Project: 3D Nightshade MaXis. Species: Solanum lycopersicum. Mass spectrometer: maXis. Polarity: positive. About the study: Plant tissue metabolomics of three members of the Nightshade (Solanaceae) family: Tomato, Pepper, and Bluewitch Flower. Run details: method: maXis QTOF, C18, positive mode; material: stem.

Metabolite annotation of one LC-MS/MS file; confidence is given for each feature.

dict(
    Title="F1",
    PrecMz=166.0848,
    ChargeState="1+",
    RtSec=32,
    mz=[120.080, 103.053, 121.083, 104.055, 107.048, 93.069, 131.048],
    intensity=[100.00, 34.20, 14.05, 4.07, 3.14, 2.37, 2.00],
    ion=["C8H10N+", "C8H7+", "", "", "C7H7O+", "C7H9+", "C9H7O+"]
)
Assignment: [M+H]+ of Phenylalanine (C9H11NO2); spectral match. NC(Cc1ccccc1)C(=O)O. Class: Carboxylic acids and derivatives.

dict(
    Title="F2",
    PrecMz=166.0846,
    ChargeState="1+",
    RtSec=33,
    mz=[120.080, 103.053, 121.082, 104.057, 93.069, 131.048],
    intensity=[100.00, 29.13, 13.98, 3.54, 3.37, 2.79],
    ion=["C8H10N+", "C8H7+", "", "", "C7H9+", "C9H7O+"]
)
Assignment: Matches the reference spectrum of Phenylalanine. Formula C9H11NO2, ion [M+H]+, structure NC(Cc1ccccc1)C(=O)O. Class: Carboxylic acids and derivatives.

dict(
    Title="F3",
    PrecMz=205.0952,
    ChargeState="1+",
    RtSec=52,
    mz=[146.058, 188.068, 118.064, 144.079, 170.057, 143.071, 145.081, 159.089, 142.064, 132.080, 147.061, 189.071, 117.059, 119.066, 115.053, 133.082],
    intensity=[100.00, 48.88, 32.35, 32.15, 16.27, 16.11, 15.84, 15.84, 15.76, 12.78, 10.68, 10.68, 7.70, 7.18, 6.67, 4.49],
    ion=["C9H8NO+", "C11H10NO2+", "C8H8N+ (piece *c1c[nH]c2ccccc12)", "C10H10N+", "C11H8NO+", "", "", "", "C10H8N+", "C9H10N+ (piece *Cc1c[nH]c2ccccc12)", "", "", "", "", "C9H7+", ""]
)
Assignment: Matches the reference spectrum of Tryptophan. Formula C11H12N2O2, ion [M+H]+, structure NC(Cc1c[nH]c2ccccc12)C(=O)O.

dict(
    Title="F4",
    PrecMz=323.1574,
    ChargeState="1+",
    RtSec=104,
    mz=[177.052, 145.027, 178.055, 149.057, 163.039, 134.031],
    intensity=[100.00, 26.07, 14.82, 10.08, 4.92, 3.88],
    ion=["C10H9O3+", "C9H5O2+", "", "C9H9O2+", "", ""]
)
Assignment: C16H23N2O5+; most likely C16H22N2O5 as [M+H]+. No structure assigned. (p = 0.99).
Structure candidates for C16H22N2O5 [M+H]+, most likely first: Feruloyl lysine, COc1cc(C=CC(=O)NCCCCC(N)C(=O)O)ccc1O (in silico) 0.12; COc1cc(C=CC(=O)NC(CCCCN)C(=O)O)ccc1O (in silico) 0.03; other 0.85

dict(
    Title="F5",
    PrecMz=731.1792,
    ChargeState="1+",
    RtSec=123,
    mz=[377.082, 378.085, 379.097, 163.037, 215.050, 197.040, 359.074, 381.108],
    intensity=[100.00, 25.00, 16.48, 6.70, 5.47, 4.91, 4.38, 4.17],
    ion=["", "", "", "C9H7O3+", "C7H12NaO6+", "C7H10NaO5+", "", ""]
)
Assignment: Composition C32H36NaO18+; not identified further. (p = 1.00)

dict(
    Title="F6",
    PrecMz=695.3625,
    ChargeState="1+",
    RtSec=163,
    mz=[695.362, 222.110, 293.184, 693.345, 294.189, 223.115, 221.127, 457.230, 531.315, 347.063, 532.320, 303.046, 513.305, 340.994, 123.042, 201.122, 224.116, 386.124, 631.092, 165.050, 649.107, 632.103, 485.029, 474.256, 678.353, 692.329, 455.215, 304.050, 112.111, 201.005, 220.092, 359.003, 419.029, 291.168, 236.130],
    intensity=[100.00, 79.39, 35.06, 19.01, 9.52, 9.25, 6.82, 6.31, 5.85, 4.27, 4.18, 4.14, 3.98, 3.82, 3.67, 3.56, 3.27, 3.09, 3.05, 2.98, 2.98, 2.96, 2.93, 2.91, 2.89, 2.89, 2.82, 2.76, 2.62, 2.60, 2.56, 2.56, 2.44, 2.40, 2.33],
    ion=["C37H51N4O9+ (precursor)", "C12H16NO3+", "C16H25N2O3+", "", "", "", "C12H17N2O2+", "", "", "C19H11N2O5+", "", "", "", "", "C7H7O2+", "C9H17N2O3+", "", "", "", "", "", "", "", "", "", "", "", "", "", "", "", "", "", "", ""]
)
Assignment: C37H51N4O9+; most likely C37H50N4O9 as [M+H]+. No structure assigned. Class: Phenols. (p = 0.95).
Structure candidates for C37H50N4O9 [M+H]+, most likely first: NCCCN(CCCCN(CCCNC(=O)CCc1ccc(O)c(O)c1)C(=O)CCc1ccc(O)c(O)c1)C(=O)CCc1ccc(O)c(O)c1 0.19; O=C(CCc1ccc(O)c(O)c1)NCCCNCCCCN(CCCNC(=O)CCc1ccc(O)c(O)c1)C(=O)CCc1ccc(O)c(O)c1 (in silico) 0.19; other 0.62

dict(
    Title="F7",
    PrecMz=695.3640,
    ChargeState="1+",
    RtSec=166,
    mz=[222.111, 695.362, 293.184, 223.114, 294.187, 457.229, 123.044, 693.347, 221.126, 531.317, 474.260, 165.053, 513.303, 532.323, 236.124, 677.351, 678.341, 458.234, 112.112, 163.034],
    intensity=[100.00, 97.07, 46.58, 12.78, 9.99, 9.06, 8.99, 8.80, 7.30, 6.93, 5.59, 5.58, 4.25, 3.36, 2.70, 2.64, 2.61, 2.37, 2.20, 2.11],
    ion=["C12H16NO3+", "C37H51N4O9+ (precursor)", "C16H25N2O3+", "", "", "", "C7H7O2+", "", "C12H17N2O2+", "C33H43N2O4+", "C30H36NO4+", "C9H9O3+", "", "", "", "", "", "", "", ""]
)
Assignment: C37H51N4O9+; most likely C37H50N4O9 as [M+H]+. No structure assigned. (p = 0.99).
Structure candidates for C37H50N4O9 [M+H]+, most likely first: NCCCN(CCCCN(CCCNC(=O)CCc1ccc(O)c(O)c1)C(=O)CCc1ccc(O)c(O)c1)C(=O)CCc1ccc(O)c(O)c1 0.19; O=C(CCc1ccc(O)c(O)c1)NCCCNCCCCN(CCCNC(=O)CCc1ccc(O)c(O)c1)C(=O)CCc1ccc(O)c(O)c1 (in silico) 0.19; other 0.62

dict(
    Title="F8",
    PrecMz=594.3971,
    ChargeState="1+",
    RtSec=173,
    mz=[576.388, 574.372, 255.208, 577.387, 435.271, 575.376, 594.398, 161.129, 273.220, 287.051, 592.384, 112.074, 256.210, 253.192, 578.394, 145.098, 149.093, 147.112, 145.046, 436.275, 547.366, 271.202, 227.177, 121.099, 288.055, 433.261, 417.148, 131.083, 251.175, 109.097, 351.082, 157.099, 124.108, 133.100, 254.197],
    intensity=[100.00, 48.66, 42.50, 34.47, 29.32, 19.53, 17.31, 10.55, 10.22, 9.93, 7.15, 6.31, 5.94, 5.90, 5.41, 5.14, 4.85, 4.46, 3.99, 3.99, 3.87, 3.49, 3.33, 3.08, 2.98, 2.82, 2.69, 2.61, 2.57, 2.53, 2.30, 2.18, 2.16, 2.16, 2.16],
    ion=["C33H54NO7+", "", "C19H27+", "", "C25H39O6+", "", "C33H56NO8+ (precursor)", "", "C19H29O+", "C15H11O6+", "", "C6H10NO+", "", "C19H25+", "", "", "", "", "", "", "", "", "", "", "", "", "", "", "", "", "", "", "", "", ""]
)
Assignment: C33H56NO8+; most likely C33H55NO8 as [M+H]+. No structure assigned. Class: Steroids and steroid derivatives. (p = 0.91).
Structure candidates for C33H55NO8 [M+H]+, most likely first: CC1CNC2(OC3CC4C5CCC6CC(OC7OC(CO)C(O)C(O)C7O)CCC6(C)C5CCC4(C)C3C2C)C(O)C1 (in silico) 0.18; other 0.82

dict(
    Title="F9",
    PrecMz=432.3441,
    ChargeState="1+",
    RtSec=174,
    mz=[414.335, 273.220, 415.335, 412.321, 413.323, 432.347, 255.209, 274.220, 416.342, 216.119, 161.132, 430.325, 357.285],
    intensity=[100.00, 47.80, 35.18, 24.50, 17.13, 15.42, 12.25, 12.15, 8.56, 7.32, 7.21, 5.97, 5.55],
    ion=["C27H44NO2+", "C19H29O+", "", "", "", "C27H46NO3+ (precursor)", "C19H27+", "", "", "", "C12H17+", "", ""]
)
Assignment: C27H46NO3+; most likely C27H45NO3 as [M+H]+. No structure assigned. Class: Steroids and steroid derivatives. (p = 0.98).
Structure candidates for C27H45NO3 [M+H]+, most likely first: CC1CNC2(OC3CC4C5CCC6CC(O)CCC6(C)C5CCC4(C)C3C2C)C(O)C1 0.18; Peimine, CC1CCC2N(C1)CC1C3CC4C(CC(O)C5CC(O)CCC54C)C3CCC1C2(C)O 0.09; CC1CNC2C(C)C3C(CC4C5CCC6CC(O)CCC6(C)C5CCC43C)OC2(O)C1 0.09; CC1CNC2(CC1O)OC1CC3C4CCC5CC(O)CCC5(C)C4CCC3(C)C1C2C 0.04; other 0.60

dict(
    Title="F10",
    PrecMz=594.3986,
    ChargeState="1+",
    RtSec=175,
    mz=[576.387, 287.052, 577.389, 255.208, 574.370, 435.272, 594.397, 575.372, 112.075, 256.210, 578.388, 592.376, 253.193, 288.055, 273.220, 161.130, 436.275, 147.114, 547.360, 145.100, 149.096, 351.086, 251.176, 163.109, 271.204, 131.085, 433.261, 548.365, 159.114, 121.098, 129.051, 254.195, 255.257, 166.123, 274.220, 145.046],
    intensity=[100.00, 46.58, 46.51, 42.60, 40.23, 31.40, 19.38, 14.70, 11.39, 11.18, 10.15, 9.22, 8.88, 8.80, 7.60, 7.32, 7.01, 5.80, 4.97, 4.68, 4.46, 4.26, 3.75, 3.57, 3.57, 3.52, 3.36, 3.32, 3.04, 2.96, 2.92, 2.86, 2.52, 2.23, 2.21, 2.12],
    ion=["C33H54NO7+", "C15H11O6+", "", "C19H27+", "", "C25H39O6+", "C33H56NO8+ (precursor)", "", "C6H10NO+", "", "", "", "C19H25+", "", "C19H29O+", "C12H17+", "", "", "C32H51O7+", "C11H13+", "", "", "", "", "", "", "", "", "", "", "", "", "", "", "", ""]
)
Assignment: C33H56NO8+; most likely C33H55NO8 as [M+H]+. No structure assigned. Class: Steroids and steroid derivatives. (p = 0.90).
Structure candidates for C33H55NO8 [M+H]+, most likely first: CC1CNC2(OC3CC4C5CCC6CC(OC7OC(CO)C(O)C(O)C7O)CCC6(C)C5CCC4(C)C3C2C)C(O)C1 (in silico) 0.18; other 0.82

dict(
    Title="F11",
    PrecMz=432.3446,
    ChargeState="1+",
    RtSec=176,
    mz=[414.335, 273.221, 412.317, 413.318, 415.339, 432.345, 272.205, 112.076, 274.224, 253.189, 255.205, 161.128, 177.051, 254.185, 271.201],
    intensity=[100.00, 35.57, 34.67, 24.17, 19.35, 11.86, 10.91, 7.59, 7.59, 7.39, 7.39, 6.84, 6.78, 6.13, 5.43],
    ion=["C27H44NO2+", "C19H29O+", "", "", "", "C27H46NO3+ (precursor)", "", "", "", "", "", "", "", "", "C19H27O+"]
)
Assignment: C27H46NO3+; most likely C27H45NO3 as [M+H]+. No structure assigned. Class: Steroids and steroid derivatives. (p = 0.95).
Structure candidates for C27H45NO3 [M+H]+, most likely first: CC1CNC2(OC3CC4C5CCC6CC(O)CCC6(C)C5CCC4(C)C3C2C)C(O)C1 0.18; Peimine, CC1CCC2N(C1)CC1C3CC4C(CC(O)C5CC(O)CCC54C)C3CCC1C2(C)O 0.09; CC1CNC2C(C)C3C(CC4C5CCC6CC(O)CCC6(C)C5CCC43C)OC2(O)C1 0.09; CC1CNC2(CC1O)OC1CC3C4CCC5CC(O)CCC5(C)C4CCC3(C)C1C2C 0.04; other 0.60

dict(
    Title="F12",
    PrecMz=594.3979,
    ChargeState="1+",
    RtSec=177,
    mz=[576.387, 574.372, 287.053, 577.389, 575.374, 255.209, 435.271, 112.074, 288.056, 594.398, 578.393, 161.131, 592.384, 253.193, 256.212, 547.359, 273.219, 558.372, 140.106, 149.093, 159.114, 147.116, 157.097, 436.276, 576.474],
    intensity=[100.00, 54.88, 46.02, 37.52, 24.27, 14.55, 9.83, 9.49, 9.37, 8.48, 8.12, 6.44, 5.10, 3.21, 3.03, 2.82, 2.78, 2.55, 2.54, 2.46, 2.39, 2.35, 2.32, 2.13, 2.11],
    ion=["C33H54NO7+", "", "C15H11O6+", "", "", "C19H27+", "C25H39O6+", "C6H10NO+", "", "C33H56NO8+ (precursor)", "", "C12H17+", "", "", "", "", "", "", "", "", "", "", "", "", ""]
)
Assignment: Tentative composition C33H56NO8+. Class: Steroids and steroid derivatives. (p = 0.85)

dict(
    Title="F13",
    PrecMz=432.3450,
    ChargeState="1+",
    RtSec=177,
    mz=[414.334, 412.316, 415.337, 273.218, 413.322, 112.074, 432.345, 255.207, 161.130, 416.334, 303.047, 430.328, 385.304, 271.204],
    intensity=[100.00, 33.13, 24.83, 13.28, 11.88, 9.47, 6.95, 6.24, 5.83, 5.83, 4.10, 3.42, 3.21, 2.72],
    ion=["C27H44NO2+", "", "", "C19H29O+", "", "", "C27H46NO3+ (precursor)", "C19H27+", "C12H17+", "", "", "", "", "C19H27O+"]
)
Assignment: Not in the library, but it fragments like 22,26-Imino-5alpha-cholestan-3beta,16beta-diol (CC1CCC(C(C)C2C(O)CC3C4CCC5CC(O)CCC5(C)C4CCC32C)NC1) offset by +13.9793 = +O -H2. That gives C27H45NO3 ([M+H]+). The link is tentative.

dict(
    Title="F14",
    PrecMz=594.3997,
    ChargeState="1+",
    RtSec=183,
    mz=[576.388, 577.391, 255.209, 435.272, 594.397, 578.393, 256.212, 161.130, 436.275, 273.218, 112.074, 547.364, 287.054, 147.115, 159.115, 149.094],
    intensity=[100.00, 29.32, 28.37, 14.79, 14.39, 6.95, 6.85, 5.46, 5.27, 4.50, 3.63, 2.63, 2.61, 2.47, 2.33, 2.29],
    ion=["C33H54NO7+", "", "C19H27+", "C25H39O6+", "C33H56NO8+ (precursor)", "", "", "C12H17+", "", "C19H29O+", "", "", "", "", "", ""]
)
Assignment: C33H56NO8+; most likely C33H55NO8 as [M+H]+. No structure assigned. Class: Steroids and steroid derivatives. (p = 0.94).
Structure candidates for C33H55NO8 [M+H]+, most likely first: CC1CNC2(OC3CC4C5CCC6CC(OC7OC(CO)C(O)C(O)C7O)CCC6(C)C5CCC4(C)C3C2C)C(O)C1 (in silico) 0.18; other 0.82

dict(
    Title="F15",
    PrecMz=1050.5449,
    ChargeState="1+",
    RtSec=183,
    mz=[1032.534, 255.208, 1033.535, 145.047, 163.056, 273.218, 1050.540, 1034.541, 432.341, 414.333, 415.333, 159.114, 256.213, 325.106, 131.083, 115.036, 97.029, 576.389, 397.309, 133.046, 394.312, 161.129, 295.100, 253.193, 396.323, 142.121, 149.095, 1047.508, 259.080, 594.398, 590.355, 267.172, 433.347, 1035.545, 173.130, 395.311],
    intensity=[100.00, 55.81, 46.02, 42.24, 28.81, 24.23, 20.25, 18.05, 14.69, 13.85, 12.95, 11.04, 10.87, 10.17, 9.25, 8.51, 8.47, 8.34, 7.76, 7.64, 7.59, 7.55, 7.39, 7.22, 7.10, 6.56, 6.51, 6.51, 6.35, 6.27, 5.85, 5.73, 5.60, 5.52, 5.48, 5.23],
    ion=["C50H82NO21+", "C19H27+", "", "C6H9O4+", "", "C19H29O+", "", "", "C27H46NO3+", "C27H44NO2+", "C31H43+", "", "", "C19H17O5+", "", "", "", "", "C27H41O2+", "", "C20H44NO6+", "", "C11H19O9+", "C19H25+", "C27H42NO+", "C8H16NO+", "C10H13O+", "", "C11H15O7+", "C33H56NO8+", "", "C19H23O+", "", "", "C13H17+", "C24H43O4+"]
)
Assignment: C50H84NO22+; most likely C50H83NO22 as [M+H]+. No structure assigned. (p = 0.94).
Structure candidates for C50H83NO22 [M+H]+, most likely first: Lycoperoside H, CC1CNC2C(C)C3C(CC4C5CCC6CC(OC7OC(CO)C(OC8OC(CO)C(O)C(OC9OCC(O)C(O)C9O)C8OC8OC(CO)C(O)C(O)C8O)C(O)C7O)CCC6(C)C5CCC43C)OC2(O)C1 0.18; CC1CNC2(OC3CC4C5CCC6CC(OC7OC(CO)C(OC8OC(CO)C(O)C(OC9OCC(O)C(O)C9O)C8OC8OC(CO)C(O)C(O)C8O)C(O)C7O)CCC6(C)C5CCC4(C)C3C2C)C(O)C1 (in silico) 0.15; other 0.67

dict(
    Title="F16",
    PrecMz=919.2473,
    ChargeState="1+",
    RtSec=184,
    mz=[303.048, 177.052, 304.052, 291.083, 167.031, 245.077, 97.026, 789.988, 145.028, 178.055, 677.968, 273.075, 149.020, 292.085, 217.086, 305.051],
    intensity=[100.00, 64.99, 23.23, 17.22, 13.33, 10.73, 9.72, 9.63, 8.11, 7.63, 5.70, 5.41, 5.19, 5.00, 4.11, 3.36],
    ion=["C15H11O7+", "C10H9O3+", "", "C15H15O6+", "C8H7O4+", "C14H13O4+", "C5H5O2+", "", "C9H5O2+", "", "", "C15H13O5+", "", "", "", ""]
)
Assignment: Composition C42H47O23+; not identified further. (p = 1.00)

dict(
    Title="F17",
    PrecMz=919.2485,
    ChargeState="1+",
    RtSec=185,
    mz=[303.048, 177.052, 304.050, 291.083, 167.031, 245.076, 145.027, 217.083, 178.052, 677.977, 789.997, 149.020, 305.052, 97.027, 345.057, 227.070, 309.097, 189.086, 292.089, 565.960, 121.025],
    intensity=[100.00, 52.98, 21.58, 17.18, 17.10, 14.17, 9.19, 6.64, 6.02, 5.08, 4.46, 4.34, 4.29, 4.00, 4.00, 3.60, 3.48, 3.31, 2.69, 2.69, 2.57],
    ion=["C15H11O7+", "C10H9O3+", "", "C15H15O6+", "C8H7O4+", "C14H13O4+", "C9H5O2+", "C13H13O3+", "", "", "", "", "", "C5H5O2+", "C17H13O8+", "", "", "", "", "", ""]
)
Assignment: Composition C42H47O23+; not identified further. Class: Flavonoids. (p = 1.00)

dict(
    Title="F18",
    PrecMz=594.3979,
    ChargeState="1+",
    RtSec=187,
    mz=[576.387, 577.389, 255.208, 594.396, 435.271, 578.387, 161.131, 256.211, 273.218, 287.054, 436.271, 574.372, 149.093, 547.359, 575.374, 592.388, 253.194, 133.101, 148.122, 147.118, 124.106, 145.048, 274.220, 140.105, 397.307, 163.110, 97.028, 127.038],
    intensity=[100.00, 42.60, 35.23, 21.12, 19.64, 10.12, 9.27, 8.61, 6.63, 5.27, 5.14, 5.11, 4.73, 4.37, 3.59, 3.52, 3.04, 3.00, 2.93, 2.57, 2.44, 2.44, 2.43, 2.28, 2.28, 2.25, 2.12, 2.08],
    ion=["C33H54NO7+", "", "C19H27+", "C33H56NO8+ (precursor)", "C25H39O6+", "", "C12H17+", "", "C19H29O+", "C15H11O6+", "", "", "", "C32H51O7+", "", "", "", "", "", "", "", "", "", "", "", "", "", ""]
)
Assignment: C33H56NO8+; most likely C33H55NO8 as [M+H]+. No structure assigned. Class: Steroids and steroid derivatives. (p = 0.93).
Structure candidates for C33H55NO8 [M+H]+, most likely first: CC1CNC2(OC3CC4C5CCC6CC(OC7OC(CO)C(O)C(O)C7O)CCC6(C)C5CCC4(C)C3C2C)C(O)C1 (in silico) 0.18; other 0.82
